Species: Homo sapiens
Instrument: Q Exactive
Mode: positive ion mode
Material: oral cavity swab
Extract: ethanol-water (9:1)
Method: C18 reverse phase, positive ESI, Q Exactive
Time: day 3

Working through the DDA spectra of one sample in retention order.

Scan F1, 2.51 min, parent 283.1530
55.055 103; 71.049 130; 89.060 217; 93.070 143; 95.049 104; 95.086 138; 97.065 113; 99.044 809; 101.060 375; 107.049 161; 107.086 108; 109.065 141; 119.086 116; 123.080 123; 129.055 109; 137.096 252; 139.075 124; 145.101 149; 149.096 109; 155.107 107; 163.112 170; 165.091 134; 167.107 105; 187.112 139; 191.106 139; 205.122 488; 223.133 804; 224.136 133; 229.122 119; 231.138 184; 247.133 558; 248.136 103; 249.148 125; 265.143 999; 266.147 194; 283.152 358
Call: Best ion formula, uncertain: C15H23O5+.
Fragment ions: 283.152: C15H23O5+ (precursor) | 265.143: C15H21O4+ (loss of H2O) | 247.133: C15H19O3+ (loss of 2 H2O) | 229.122: C15H17O2+ (loss of 3 H2O) | 223.133: C13H19O3+ (loss of C2H4O2) | 205.122: C13H17O2+ (loss of C2H6O3) | 191.106: C12H15O2+ (loss of C3H8O3) | 187.112: C13H15O+ (loss of C2H8O4) | 167.107: C10H15O2+ (loss of C5H8O3) | 165.091: C10H13O2+ (loss of C5H10O3) | 163.112: C11H15O+ (loss of C4H8O4) | 155.107: C9H15O2+ (loss of C6H8O3) | 149.096: C10H13O+ (loss of C5H10O4) | 145.101: C11H13+ (loss of C4H10O5) | 139.075: C8H11O2+ (loss of C7H12O3) | 137.096: C9H13O+ (loss of C6H10O4) | 129.055: C6H9O3+ (loss of C9H14O2) | 123.080: C8H11O+ (loss of C7H12O4) | 119.086: C9H11+ (loss of C6H12O5) | 109.065: C7H9O+ (loss of C8H14O4) | 107.086: C8H11+ (loss of C7H12O5) | 107.049: C7H7O+ (loss of C8H16O4) | 101.060: C5H9O2+ (loss of C10H14O3) | 99.044: C5H7O2+ (loss of C10H16O3) | 97.065: C6H9O+ (loss of C9H14O4) | 95.086: C7H11+ (loss of C8H12O5) | 95.049: C6H7O+ (loss of C9H16O4) | 93.070: C7H9+ (loss of C8H14O5) | 89.060: C4H9O2+ (loss of C11H14O3) | 71.049: C4H7O+ | 55.055: C4H7+

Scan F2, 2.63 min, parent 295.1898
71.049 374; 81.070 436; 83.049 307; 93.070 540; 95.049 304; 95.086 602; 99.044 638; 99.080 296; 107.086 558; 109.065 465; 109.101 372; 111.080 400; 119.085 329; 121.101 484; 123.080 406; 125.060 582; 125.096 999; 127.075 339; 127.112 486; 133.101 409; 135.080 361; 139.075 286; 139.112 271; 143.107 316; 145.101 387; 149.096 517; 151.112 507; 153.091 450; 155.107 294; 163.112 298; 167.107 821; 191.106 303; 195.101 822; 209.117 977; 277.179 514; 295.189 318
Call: Ion formula C17H27O4+; adduct and structure open.
Fragment ions: 295.189: C17H27O4+ (precursor) | 277.179: C17H25O3+ (loss of H2O) | 209.117: C12H17O3+ (loss of C5H10O) | 195.101: C11H15O3+ (loss of C6H12O) | 191.106: C12H15O2+ (loss of C5H12O2) | 167.107: C10H15O2+ (loss of C7H12O2) | 163.112: C11H15O+ (loss of C6H12O3) | 155.107: C9H15O2+ (loss of C8H12O2) | 153.091: C9H13O2+ (loss of C8H14O2) | 151.112: C10H15O+ (loss of C7H12O3) | 149.096: C10H13O+ (loss of C7H14O3) | 145.101: C11H13+ (loss of C6H14O4) | 143.107: C8H15O2+ (loss of C9H12O2) | 139.112: C9H15O+ (loss of C8H12O3) | 139.075: C8H11O2+ (loss of C9H16O2) | 135.080: C9H11O+ (loss of C8H16O3) | 133.101: C10H13+ (loss of C7H14O4) | 127.112: C8H15O+ (loss of C9H12O3) | 127.075: C7H11O2+ (loss of C10H16O2) | 125.096: C8H13O+ (loss of C9H14O3) | 125.060: C7H9O2+ (loss of C10H18O2) | 123.080: C8H11O+ (loss of C9H16O3) | 121.101: C9H13+ (loss of C8H14O4) | 119.085: C9H11+ (loss of C8H16O4) | 111.080: C7H11O+ (loss of C10H16O3) | 109.101: C8H13+ (loss of C9H14O4) | 109.065: C7H9O+ (loss of C10H18O3) | 107.086: C8H11+ (loss of C9H16O4) | 99.080: C6H11O+ (loss of C11H16O3) | 99.044: C5H7O2+ (loss of C12H20O2) | 95.086: C7H11+ | 95.049: C6H7O+ | 93.070: C7H9+ | 83.049: C5H7O+ | 81.070: C6H9+ | 71.049: C4H7O+

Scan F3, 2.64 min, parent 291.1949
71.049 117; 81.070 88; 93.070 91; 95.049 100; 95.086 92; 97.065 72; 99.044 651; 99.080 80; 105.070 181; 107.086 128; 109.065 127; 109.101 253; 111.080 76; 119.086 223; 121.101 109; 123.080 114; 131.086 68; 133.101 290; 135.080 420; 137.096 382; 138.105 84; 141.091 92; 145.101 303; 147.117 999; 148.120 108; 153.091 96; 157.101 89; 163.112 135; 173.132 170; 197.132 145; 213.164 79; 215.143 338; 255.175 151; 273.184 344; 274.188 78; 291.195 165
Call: Ion formula C18H27O3+; adduct and structure open.
Fragment ions: 291.195: C18H27O3+ (precursor) | 273.184: C18H25O2+ (loss of H2O) | 255.175: C18H23O+ (loss of 2 H2O) | 215.143: C15H19O+ (loss of C3H8O2) | 213.164: C16H21+ (loss of C2H6O3) | 197.132: C15H17+ (loss of C3H10O3) | 173.132: C13H17+ (loss of C5H10O3) | 163.112: C11H15O+ (loss of C7H12O2) | 157.101: C12H13+ (loss of C6H14O3) | 153.091: C9H13O2+ (loss of C9H14O) | 147.117: C11H15+ (loss of C7H12O3) | 145.101: C11H13+ (loss of C7H14O3) | 141.091: C8H13O2+ (loss of C10H14O) | 137.096: C9H13O+ (loss of C9H14O2) | 135.080: C9H11O+ (loss of C9H16O2) | 133.101: C10H13+ (loss of C8H14O3) | 131.086: C10H11+ (loss of C8H16O3) | 123.080: C8H11O+ (loss of C10H16O2) | 121.101: C9H13+ (loss of C9H14O3) | 119.086: C9H11+ (loss of C9H16O3) | 111.080: C7H11O+ (loss of C11H16O2) | 109.101: C8H13+ (loss of C10H14O3) | 109.065: C7H9O+ (loss of C11H18O2) | 107.086: C8H11+ (loss of C10H16O3) | 105.070: C8H9+ (loss of C10H18O3) | 99.080: C6H11O+ (loss of C12H16O2) | 99.044: C5H7O2+ (loss of C13H20O) | 97.065: C6H9O+ (loss of C12H18O2) | 95.086: C7H11+ (loss of C11H16O3) | 95.049: C6H7O+ (loss of C12H20O2) | 93.070: C7H9+ (loss of C11H18O3) | 81.070: C6H9+ | 71.049: C4H7O+

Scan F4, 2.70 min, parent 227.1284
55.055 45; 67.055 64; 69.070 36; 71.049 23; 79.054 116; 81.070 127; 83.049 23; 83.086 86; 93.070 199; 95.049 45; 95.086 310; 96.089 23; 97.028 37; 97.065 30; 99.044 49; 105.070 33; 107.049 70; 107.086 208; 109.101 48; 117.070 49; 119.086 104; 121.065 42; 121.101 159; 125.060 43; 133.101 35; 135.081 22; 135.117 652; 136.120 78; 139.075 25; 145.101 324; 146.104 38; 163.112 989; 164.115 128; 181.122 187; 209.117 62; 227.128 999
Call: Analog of Dodecanedioic acid (O=C(O)CCCCCCCCCCC(=O)O); mass difference -4.0313, -H4. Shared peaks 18, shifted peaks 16. So [M+H]+ of C12H18O4. The link is tentative.
Fragment ions: 227.128: C12H19O4+ (precursor) | 209.117: C12H17O3+ (loss of H2O) | 181.122: C11H17O2+ (loss of CH2O2) | 163.112: C11H15O+ (loss of CH2O2 + H2O) | 145.101: C11H13+ (loss of CH6O4) | 135.117: C10H15+ (loss of C2H4O4) | 133.101: C10H13+ (loss of C2H6O4) | 125.060: C7H9O2+ (loss of C5H10O2) | 121.101: C9H13+ (loss of C3H6O4) | 121.065: C8H9O+ (loss of C4H10O3) | 119.086: C9H11+ (loss of C3H8O4) | 117.070: C9H9+ (loss of C3H10O4) | 109.101: C8H13+ (loss of C4H6O4) | 107.086: C8H11+ (loss of C4H8O4) | 107.049: C7H7O+ (loss of C5H12O3) | 105.070: C8H9+ (loss of C4H10O4) | 97.065: C6H9O+ (loss of C6H10O3) | 97.028: C5H5O2+ (loss of C7H14O2) | 95.086: C7H11+ (loss of C5H8O4) | 95.049: C6H7O+ (loss of C6H12O3) | 93.070: C7H9+ (loss of C5H10O4) | 83.086: C6H11+ (loss of C6H8O4) | 83.049: C5H7O+ (loss of C7H12O3) | 81.070: C6H9+ (loss of C6H10O4) | 79.054: C6H7+ (loss of C6H12O4) | 71.049: C4H7O+ (loss of C8H12O3) | 69.070: C5H9+ (loss of C7H10O4) | 67.055: C5H7+ (loss of C7H12O4) | 55.055: C4H7+ (loss of C8H12O4)

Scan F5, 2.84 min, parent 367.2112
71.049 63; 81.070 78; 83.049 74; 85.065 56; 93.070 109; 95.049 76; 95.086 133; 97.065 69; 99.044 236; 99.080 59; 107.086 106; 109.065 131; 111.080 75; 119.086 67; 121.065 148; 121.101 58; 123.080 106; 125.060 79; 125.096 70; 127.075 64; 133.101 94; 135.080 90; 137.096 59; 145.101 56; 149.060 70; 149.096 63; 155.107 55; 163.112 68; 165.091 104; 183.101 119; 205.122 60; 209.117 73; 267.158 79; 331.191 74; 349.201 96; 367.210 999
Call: Ion formula C20H31O6+; adduct and structure open.
Fragment ions: 367.210: C20H31O6+ (precursor) | 349.201: C20H29O5+ (loss of H2O) | 331.191: C20H27O4+ (loss of 2 H2O) | 267.158: C15H23O4+ (loss of C5H8O2) | 209.117: C12H17O3+ (loss of C8H14O3) | 205.122: C13H17O2+ (loss of C7H14O4) | 183.101: C10H15O3+ (loss of C10H16O3) | 165.091: C10H13O2+ | 163.112: C11H15O+ | 155.107: C9H15O2+ | 149.096: C10H13O+ | 149.060: C9H9O2+ | 145.101: C11H13+ | 137.096: C9H13O+ | 135.080: C9H11O+ | 133.101: C10H13+ | 127.075: C7H11O2+ | 125.096: C8H13O+ | 125.060: C7H9O2+ | 123.080: C8H11O+ | 121.101: C9H13+ | 121.065: C8H9O+ | 119.086: C9H11+ | 111.080: C7H11O+ | 109.065: C7H9O+ | 107.086: C8H11+ | 99.080: C6H11O+ | 99.044: C5H7O2+ | 97.065: C6H9O+ | 95.086: C7H11+ | 95.049: C6H7O+ | 93.070: C7H9+ | 85.065: C5H9O+ | 83.049: C5H7O+ | 81.070: C6H9+ | 71.049: C4H7O+

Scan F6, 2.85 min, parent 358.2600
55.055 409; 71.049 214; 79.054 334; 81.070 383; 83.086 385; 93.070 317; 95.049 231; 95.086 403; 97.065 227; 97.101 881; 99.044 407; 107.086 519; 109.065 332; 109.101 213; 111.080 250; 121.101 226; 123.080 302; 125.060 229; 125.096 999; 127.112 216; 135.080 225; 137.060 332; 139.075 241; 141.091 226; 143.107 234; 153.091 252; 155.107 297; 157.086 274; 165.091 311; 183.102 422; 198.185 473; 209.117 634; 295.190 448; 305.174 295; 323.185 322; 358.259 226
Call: Ion formula C19H36NO5+; adduct and structure open.
Fragment ions: 358.259: C19H36NO5+ (precursor) | 295.190: C17H27O4+ (loss of C2H9NO) | 198.185: C12H24NO+ (loss of C7H12O4) | 183.102: C10H15O3+ (loss of C9H21NO2) | 165.091: C10H13O2+ (loss of C9H23NO3) | 157.086: C8H13O3+ | 155.107: C9H15O2+ | 153.091: C9H13O2+ | 143.107: C8H15O2+ | 141.091: C8H13O2+ | 139.075: C8H11O2+ | 137.060: C8H9O2+ | 135.080: C9H11O+ | 127.112: C8H15O+ | 125.096: C8H13O+ | 125.060: C7H9O2+ | 123.080: C8H11O+ | 121.101: C9H13+ | 111.080: C7H11O+ | 109.101: C8H13+ | 109.065: C7H9O+ | 107.086: C8H11+ | 99.044: C5H7O2+ | 97.101: C7H13+ | 97.065: C6H9O+ | 95.086: C7H11+ | 95.049: C6H7O+ | 93.070: C7H9+ | 83.086: C6H11+ | 81.070: C6H9+ | 79.054: C6H7+ | 71.049: C4H7O+ | 55.055: C4H7+

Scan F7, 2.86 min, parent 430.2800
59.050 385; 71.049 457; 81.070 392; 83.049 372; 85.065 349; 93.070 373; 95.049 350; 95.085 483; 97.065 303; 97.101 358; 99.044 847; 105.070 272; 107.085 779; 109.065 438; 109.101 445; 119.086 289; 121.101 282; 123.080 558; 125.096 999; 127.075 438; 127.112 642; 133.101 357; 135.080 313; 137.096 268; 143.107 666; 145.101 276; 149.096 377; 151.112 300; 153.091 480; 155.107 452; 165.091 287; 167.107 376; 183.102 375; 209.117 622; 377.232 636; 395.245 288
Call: Likely formula C22H36O7 ([M+NH4]+, ion C22H40NO7+).
Fragment ions: 377.232: C22H33O5+ (loss of 2 H2O + NH3) | 209.117: C12H17O3+ | 183.102: C10H15O3+ | 167.107: C10H15O2+ | 165.091: C10H13O2+ | 155.107: C9H15O2+ | 153.091: C9H13O2+ | 151.112: C10H15O+ | 149.096: C10H13O+ | 145.101: C11H13+ | 143.107: C8H15O2+ | 137.096: C9H13O+ | 135.080: C9H11O+ | 133.101: C10H13+ | 127.112: C8H15O+ | 127.075: C7H11O2+ | 125.096: C8H13O+ | 123.080: C8H11O+ | 121.101: C9H13+ | 119.086: C9H11+ | 109.101: C8H13+ | 109.065: C7H9O+ | 107.085: C8H11+ | 105.070: C8H9+ | 99.044: C5H7O2+ | 97.101: C7H13+ | 97.065: C6H9O+ | 95.085: C7H11+ | 95.049: C6H7O+ | 93.070: C7H9+ | 85.065: C5H9O+ | 83.049: C5H7O+ | 81.070: C6H9+ | 71.049: C4H7O+ | 59.050: C3H7O+

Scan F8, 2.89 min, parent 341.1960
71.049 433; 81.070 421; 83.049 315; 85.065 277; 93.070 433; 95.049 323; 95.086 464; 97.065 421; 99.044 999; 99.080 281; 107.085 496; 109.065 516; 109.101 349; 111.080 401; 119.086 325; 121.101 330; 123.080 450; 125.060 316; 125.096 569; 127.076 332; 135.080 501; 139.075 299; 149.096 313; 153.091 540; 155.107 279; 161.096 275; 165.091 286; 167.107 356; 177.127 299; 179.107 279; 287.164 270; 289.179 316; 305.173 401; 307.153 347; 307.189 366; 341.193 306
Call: Ion formula C18H29O6+; adduct and structure open.
Fragment ions: 341.193: C18H29O6+ (precursor) | 307.153: C17H23O5+ (loss of CH6O) | 305.173: C18H25O4+ (loss of 2 H2O) | 287.164: C18H23O3+ (loss of 3 H2O) | 179.107: C11H15O2+ (loss of C7H14O4) | 177.127: C12H17O+ (loss of C6H12O5) | 167.107: C10H15O2+ (loss of C8H14O4) | 165.091: C10H13O2+ (loss of C8H16O4) | 161.096: C11H13O+ (loss of C7H16O5) | 155.107: C9H15O2+ (loss of C9H14O4) | 153.091: C9H13O2+ (loss of C9H16O4) | 149.096: C10H13O+ (loss of C8H16O5) | 139.075: C8H11O2+ | 135.080: C9H11O+ | 127.076: C7H11O2+ | 125.096: C8H13O+ | 125.060: C7H9O2+ | 123.080: C8H11O+ | 121.101: C9H13+ | 119.086: C9H11+ | 111.080: C7H11O+ | 109.101: C8H13+ | 109.065: C7H9O+ | 107.085: C8H11+ | 99.080: C6H11O+ | 99.044: C5H7O2+ | 97.065: C6H9O+ | 95.086: C7H11+ | 95.049: C6H7O+ | 93.070: C7H9+ | 85.065: C5H9O+ | 83.049: C5H7O+ | 81.070: C6H9+ | 71.049: C4H7O+

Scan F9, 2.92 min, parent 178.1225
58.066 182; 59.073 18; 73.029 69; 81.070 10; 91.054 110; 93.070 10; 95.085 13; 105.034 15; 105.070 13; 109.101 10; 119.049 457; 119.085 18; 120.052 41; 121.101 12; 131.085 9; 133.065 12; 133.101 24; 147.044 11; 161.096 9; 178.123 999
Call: Ion formula C11H16NO+; adduct and structure open.
Possible structures for C11H16NO [M]+ (probability): (2-formylphenyl)methyl-trimethylazanium, C[N+](C)(C)Cc1ccccc1C=O: 16% | trimethyl(phenacyl)azanium, C[N+](C)(C)CC(=O)c1ccccc1: 9% | (3-formylphenyl)methyl-trimethylazanium, C[N+](C)(C)Cc1cccc(C=O)c1: 6% | other: 69%
Fragment ions: 178.123: C11H16NO+ (precursor) | 133.101: C10H13+ (loss of CH3NO) | 119.049: C8H7O+ (loss of C3H9N) | 91.054: C7H7+ (loss of C4H9NO) | 58.066: C3H8N+ (loss of C8H8O)

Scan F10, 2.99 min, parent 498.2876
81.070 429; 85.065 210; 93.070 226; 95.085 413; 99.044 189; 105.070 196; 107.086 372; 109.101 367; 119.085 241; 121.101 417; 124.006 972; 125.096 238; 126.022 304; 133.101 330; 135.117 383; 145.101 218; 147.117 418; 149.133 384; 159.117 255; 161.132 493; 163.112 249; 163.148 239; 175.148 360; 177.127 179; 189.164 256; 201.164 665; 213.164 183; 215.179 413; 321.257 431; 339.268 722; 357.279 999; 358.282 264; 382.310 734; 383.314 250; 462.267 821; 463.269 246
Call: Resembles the [M+H]+ spectrum of Cys-UDCA (CC(CCC(=O)NC(CS)C(=O)O)C1CCC2C3C(O)CC4CC(O)CCC4(C)C3CCC12C, m/z 496.3091); the precursor differs by +O -CH2. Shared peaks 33, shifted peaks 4. Likely C26H43NO6S, observed as [M+H]+. The formula is firmer than the structure.
Fragment ions: 462.267: C26H40NO4S+ (loss of 2 H2O) | 339.268: C24H35O+ (loss of C2H9NO5S) | 321.257: C24H33+ (loss of C2H11NO6S) | 215.179: C16H23+ | 213.164: C16H21+ | 201.164: C15H21+ | 189.164: C14H21+ | 177.127: C12H17O+ | 175.148: C13H19+ | 163.148: C12H19+ | 163.112: C11H15O+ | 161.132: C12H17+ | 159.117: C12H15+ | 149.133: C11H17+ | 147.117: C11H15+ | 145.101: C11H13+ | 135.117: C10H15+ | 133.101: C10H13+ | 124.006: C2H6NO3S+ | 121.101: C9H13+ | 119.085: C9H11+ | 109.101: C8H13+ | 107.086: C8H11+ | 105.070: C8H9+ | 95.085: C7H11+ | 93.070: C7H9+ | 85.065: C5H9O+ | 81.070: C6H9+

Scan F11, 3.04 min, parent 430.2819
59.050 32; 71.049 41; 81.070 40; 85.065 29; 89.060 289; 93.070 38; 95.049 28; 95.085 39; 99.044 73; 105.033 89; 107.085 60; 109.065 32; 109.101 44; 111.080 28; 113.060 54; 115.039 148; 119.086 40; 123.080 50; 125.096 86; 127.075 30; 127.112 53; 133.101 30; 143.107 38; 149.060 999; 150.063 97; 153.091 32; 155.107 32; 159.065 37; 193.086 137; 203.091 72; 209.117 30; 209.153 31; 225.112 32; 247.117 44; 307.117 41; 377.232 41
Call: Likely formula C22H36O7 ([M+NH4]+, ion C22H40NO7+). Class: Benzene and substituted derivatives.
Possible structures for C22H36O7 [M+NH4]+ (probability): CCC(C)COCCOCCOCCOCCOCCOC(=O)c1ccccc1: 11% | CCCCCOCCOCCOCCOCCOCCOC(=O)c1ccccc1: 11% | other: 78%
Fragment ions: 377.232: C22H33O5+ (loss of 2 H2O + NH3) | 247.117: C11H19O6+ (loss of C11H21NO) | 203.091: C9H15O5+ | 193.086: C11H13O3+ | 149.060: C9H9O2+ | 127.112: C8H15O+ | 125.096: C8H13O+ | 123.080: C8H11O+ | 115.039: C5H7O3+ | 113.060: C6H9O2+ | 109.101: C8H13+ | 107.085: C8H11+ | 105.033: C7H5O+ | 99.044: C5H7O2+ | 89.060: C4H9O2+ | 81.070: C6H9+ | 71.049: C4H7O+

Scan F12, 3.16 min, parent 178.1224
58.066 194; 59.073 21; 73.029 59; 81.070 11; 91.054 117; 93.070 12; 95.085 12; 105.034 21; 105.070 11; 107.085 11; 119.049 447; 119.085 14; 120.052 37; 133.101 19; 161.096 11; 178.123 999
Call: Ion formula C11H16NO+; adduct and structure open.
Possible structures for C11H16NO [M]+ (probability): (2-formylphenyl)methyl-trimethylazanium, C[N+](C)(C)Cc1ccccc1C=O: 16% | trimethyl(phenacyl)azanium, C[N+](C)(C)CC(=O)c1ccccc1: 9% | (3-formylphenyl)methyl-trimethylazanium, C[N+](C)(C)Cc1cccc(C=O)c1: 6% | other: 69%
Fragment ions: 178.123: C11H16NO+ (precursor) | 133.101: C10H13+ (loss of CH3NO) | 119.049: C8H7O+ (loss of C3H9N) | 105.034: C7H5O+ (loss of C4H11N) | 91.054: C7H7+ (loss of C4H9NO) | 58.066: C3H8N+ (loss of C8H8O)
